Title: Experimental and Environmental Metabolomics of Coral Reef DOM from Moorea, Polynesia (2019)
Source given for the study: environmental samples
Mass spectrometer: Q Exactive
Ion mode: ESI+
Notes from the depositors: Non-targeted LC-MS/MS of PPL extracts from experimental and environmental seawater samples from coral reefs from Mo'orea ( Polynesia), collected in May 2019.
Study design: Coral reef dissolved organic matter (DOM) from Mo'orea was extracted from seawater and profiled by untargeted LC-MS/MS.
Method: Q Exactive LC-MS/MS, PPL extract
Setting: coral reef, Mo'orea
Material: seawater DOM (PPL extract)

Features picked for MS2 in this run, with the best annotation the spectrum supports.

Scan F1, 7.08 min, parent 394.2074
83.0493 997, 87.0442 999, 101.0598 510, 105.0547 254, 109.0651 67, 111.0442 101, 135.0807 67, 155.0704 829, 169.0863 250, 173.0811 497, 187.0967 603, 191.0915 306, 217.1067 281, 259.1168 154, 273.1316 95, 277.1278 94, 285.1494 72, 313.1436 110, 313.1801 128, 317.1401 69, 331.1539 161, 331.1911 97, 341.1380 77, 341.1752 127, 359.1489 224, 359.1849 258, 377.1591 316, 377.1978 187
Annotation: C17H32NO9+; most likely C17H28O9 as [M+NH4]+. No structure assigned. Estimated probability 0.97.
Peak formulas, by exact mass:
- 277.1278 = C12H21O7+
- 259.1168 = C12H19O6+
- 217.1067 = C10H17O5+
- 191.0915 = C8H15O5+
- 187.0967 = C9H15O4+
- 173.0811 = C8H13O4+
- 169.0863 = C9H13O3+
- 155.0704 = C8H11O3+
- 135.0807 = C9H11O+
- 111.0442 = C6H7O2+
- 109.0651 = C7H9O+
- 105.0547 = C4H9O3+
- 101.0598 = C5H9O2+
- 87.0442 = C4H7O2+
- 83.0493 = C5H7O+

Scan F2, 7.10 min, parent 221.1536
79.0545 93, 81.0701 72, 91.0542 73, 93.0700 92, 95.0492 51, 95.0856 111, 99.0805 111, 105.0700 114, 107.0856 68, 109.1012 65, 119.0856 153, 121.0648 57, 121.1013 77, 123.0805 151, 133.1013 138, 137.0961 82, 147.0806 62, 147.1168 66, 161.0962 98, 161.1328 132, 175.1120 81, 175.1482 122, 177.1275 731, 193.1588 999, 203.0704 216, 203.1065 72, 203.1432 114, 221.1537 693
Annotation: Ion formula C14H21O2+; adduct and structure open. Estimated probability 1.00.
Peak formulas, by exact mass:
- 221.1537 = C14H21O2+ (precursor)
- 203.1432 = C14H19O+ (loss of H2O)
- 193.1588 = C13H21O+ (loss of CO)
- 177.1275 = C12H17O+ (loss of C2H4O)
- 175.1482 = C13H19+ (loss of CH2O2)
- 175.1120 = C12H15O+ (loss of C2H6O)
- 161.1328 = C12H17+ (loss of C2H4O2)
- 161.0962 = C11H13O+ (loss of C3H8O)
- 147.1168 = C11H15+ (loss of C3H6O2)
- 147.0806 = C10H11O+ (loss of C4H10O)
- 137.0961 = C9H13O+ (loss of C5H8O)
- 133.1013 = C10H13+ (loss of C4H8O2)
- 123.0805 = C8H11O+ (loss of C6H10O)
- 121.1013 = C9H13+
- 121.0648 = C8H9O+
- 119.0856 = C9H11+
- 109.1012 = C8H13+
- 107.0856 = C8H11+
- 105.0700 = C8H9+
- 99.0805 = C6H11O+
- 95.0856 = C7H11+
- 95.0492 = C6H7O+
- 93.0700 = C7H9+
- 91.0542 = C7H7+
- 81.0701 = C6H9+
- 79.0545 = C6H7+

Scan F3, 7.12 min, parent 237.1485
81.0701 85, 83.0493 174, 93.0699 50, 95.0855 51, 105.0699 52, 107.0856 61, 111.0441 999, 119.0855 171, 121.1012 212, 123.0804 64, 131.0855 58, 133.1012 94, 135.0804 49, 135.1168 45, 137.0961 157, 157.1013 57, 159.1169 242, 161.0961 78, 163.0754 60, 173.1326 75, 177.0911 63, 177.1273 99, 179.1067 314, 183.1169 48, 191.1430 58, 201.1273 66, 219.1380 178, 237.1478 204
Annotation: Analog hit: 7-methylidene-10-oxo-4-propan-2-ylundec-5-enoic acid | C=C(C=CC(CCC(=O)O)C(C)C)CCC(C)=O | [M+H]+ | delta -16.0313 | -CH4. Formula C14H20O3, [M+H]+. The formula is firmer than the structure.
Peak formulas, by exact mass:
- 237.1478 = C14H21O3+ (precursor)
- 219.1380 = C14H19O2+ (loss of H2O)
- 201.1273 = C14H17O+ (loss of 2 H2O)
- 183.1169 = C14H15+ (loss of 3 H2O)
- 179.1067 = C11H15O2+ (loss of C3H6O)
- 177.1273 = C12H17O+ (loss of C2H4O2)
- 173.1326 = C13H17+ (loss of CH2O2 + H2O)
- 163.0754 = C10H11O2+ (loss of C4H10O)
- 161.0961 = C11H13O+ (loss of C3H8O2)
- 159.1169 = C12H15+ (loss of C2H6O3)
- 157.1013 = C12H13+ (loss of C2H8O3)
- 137.0961 = C9H13O+
- 135.1168 = C10H15+
- 133.1012 = C10H13+
- 131.0855 = C10H11+
- 123.0804 = C8H11O+
- 121.1012 = C9H13+
- 119.0855 = C9H11+
- 111.0441 = C6H7O2+
- 107.0856 = C8H11+
- 105.0699 = C8H9+
- 95.0855 = C7H11+
- 93.0699 = C7H9+
- 81.0701 = C6H9+

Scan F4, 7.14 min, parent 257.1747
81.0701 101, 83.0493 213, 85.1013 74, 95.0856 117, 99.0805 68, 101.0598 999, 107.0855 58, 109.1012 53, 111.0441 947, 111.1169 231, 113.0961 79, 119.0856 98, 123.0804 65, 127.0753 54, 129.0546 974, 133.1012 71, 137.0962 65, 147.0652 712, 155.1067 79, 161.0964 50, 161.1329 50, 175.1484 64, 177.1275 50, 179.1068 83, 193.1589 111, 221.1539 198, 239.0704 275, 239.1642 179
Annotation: Ion formula C14H25O4+; adduct and structure open. Estimated probability 1.00.
Peak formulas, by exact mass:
- 239.1642 = C14H23O3+ (loss of H2O)
- 221.1539 = C14H21O2+ (loss of 2 H2O)
- 193.1589 = C13H21O+ (loss of CH2O2 + H2O)
- 179.1068 = C11H15O2+ (loss of C3H10O2)
- 177.1275 = C12H17O+ (loss of C2H8O3)
- 175.1484 = C13H19+ (loss of CH6O4)
- 161.1329 = C12H17+ (loss of C2H8O4)
- 161.0964 = C11H13O+ (loss of C3H12O3)
- 155.1067 = C9H15O2+
- 147.0652 = C6H11O4+
- 137.0962 = C9H13O+
- 133.1012 = C10H13+
- 129.0546 = C6H9O3+
- 127.0753 = C7H11O2+
- 123.0804 = C8H11O+
- 119.0856 = C9H11+
- 113.0961 = C7H13O+
- 111.1169 = C8H15+
- 111.0441 = C6H7O2+
- 109.1012 = C8H13+
- 107.0855 = C8H11+
- 101.0598 = C5H9O2+
- 99.0805 = C6H11O+
- 95.0856 = C7H11+
- 85.1013 = C6H13+
- 83.0493 = C5H7O+
- 81.0701 = C6H9+

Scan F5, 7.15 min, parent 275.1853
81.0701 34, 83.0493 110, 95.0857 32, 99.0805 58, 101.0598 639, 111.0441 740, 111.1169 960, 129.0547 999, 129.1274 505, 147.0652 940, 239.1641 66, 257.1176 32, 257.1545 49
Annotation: C14H27O5+; most likely C14H26O5 as [M+H]+. No structure assigned. Estimated probability 0.99.
Peak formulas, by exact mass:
- 239.1641 = C14H23O3+ (loss of 2 H2O)
- 147.0652 = C6H11O4+
- 129.1274 = C8H17O+
- 129.0547 = C6H9O3+
- 111.1169 = C8H15+
- 111.0441 = C6H7O2+
- 101.0598 = C5H9O2+
- 99.0805 = C6H11O+
- 83.0493 = C5H7O+

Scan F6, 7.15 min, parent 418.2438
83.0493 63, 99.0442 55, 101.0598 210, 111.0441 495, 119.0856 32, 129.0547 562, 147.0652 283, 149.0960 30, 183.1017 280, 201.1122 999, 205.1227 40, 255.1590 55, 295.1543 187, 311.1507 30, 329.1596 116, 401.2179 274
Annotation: Ion formula C20H36NO8+; adduct and structure open. Estimated probability 1.00.
Peak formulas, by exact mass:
- 401.2179 = C20H33O8+ (loss of NH3)
- 329.1596 = C16H25O7+ (loss of C4H11NO)
- 255.1590 = C14H23O4+
- 201.1122 = C10H17O4+
- 183.1017 = C10H15O3+
- 147.0652 = C6H11O4+
- 129.0547 = C6H9O3+
- 111.0441 = C6H7O2+
- 101.0598 = C5H9O2+
- 99.0442 = C5H7O2+
- 83.0493 = C5H7O+

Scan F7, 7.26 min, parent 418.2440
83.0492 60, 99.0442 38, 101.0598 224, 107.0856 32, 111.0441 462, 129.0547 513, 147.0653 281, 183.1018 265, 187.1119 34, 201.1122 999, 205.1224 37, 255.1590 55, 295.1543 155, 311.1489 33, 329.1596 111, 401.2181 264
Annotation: Ion formula C20H36NO8+; adduct and structure open. Estimated probability 1.00.
Peak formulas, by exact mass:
- 401.2181 = C20H33O8+ (loss of NH3)
- 329.1596 = C16H25O7+ (loss of C4H11NO)
- 255.1590 = C14H23O4+
- 201.1122 = C10H17O4+
- 183.1018 = C10H15O3+
- 147.0653 = C6H11O4+
- 129.0547 = C6H9O3+
- 111.0441 = C6H7O2+
- 101.0598 = C5H9O2+
- 83.0492 = C5H7O+

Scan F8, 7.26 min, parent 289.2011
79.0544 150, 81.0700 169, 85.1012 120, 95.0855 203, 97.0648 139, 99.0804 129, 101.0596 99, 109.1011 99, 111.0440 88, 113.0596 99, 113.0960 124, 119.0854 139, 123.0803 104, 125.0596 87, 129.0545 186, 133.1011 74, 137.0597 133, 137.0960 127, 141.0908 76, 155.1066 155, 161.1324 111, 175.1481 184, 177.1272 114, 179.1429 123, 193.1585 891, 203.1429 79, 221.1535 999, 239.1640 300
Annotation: C15H29O5+; most likely C15H28O5 as [M+H]+. No structure assigned. Estimated probability 1.00.
Peak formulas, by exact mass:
- 239.1640 = C14H23O3+ (loss of CH6O2)
- 221.1535 = C14H21O2+ (loss of CH8O3)
- 203.1429 = C14H19O+ (loss of CH10O4)
- 193.1585 = C13H21O+ (loss of C2H8O4)
- 179.1429 = C12H19O+
- 177.1272 = C12H17O+
- 175.1481 = C13H19+
- 161.1324 = C12H17+
- 155.1066 = C9H15O2+
- 141.0908 = C8H13O2+
- 137.0960 = C9H13O+
- 137.0597 = C8H9O2+
- 133.1011 = C10H13+
- 129.0545 = C6H9O3+
- 125.0596 = C7H9O2+
- 123.0803 = C8H11O+
- 119.0854 = C9H11+
- 113.0960 = C7H13O+
- 113.0596 = C6H9O2+
- 111.0440 = C6H7O2+
- 109.1011 = C8H13+
- 101.0596 = C5H9O2+
- 99.0804 = C6H11O+
- 97.0648 = C6H9O+
- 95.0855 = C7H11+
- 85.1012 = C6H13+
- 81.0700 = C6H9+
- 79.0544 = C6H7+
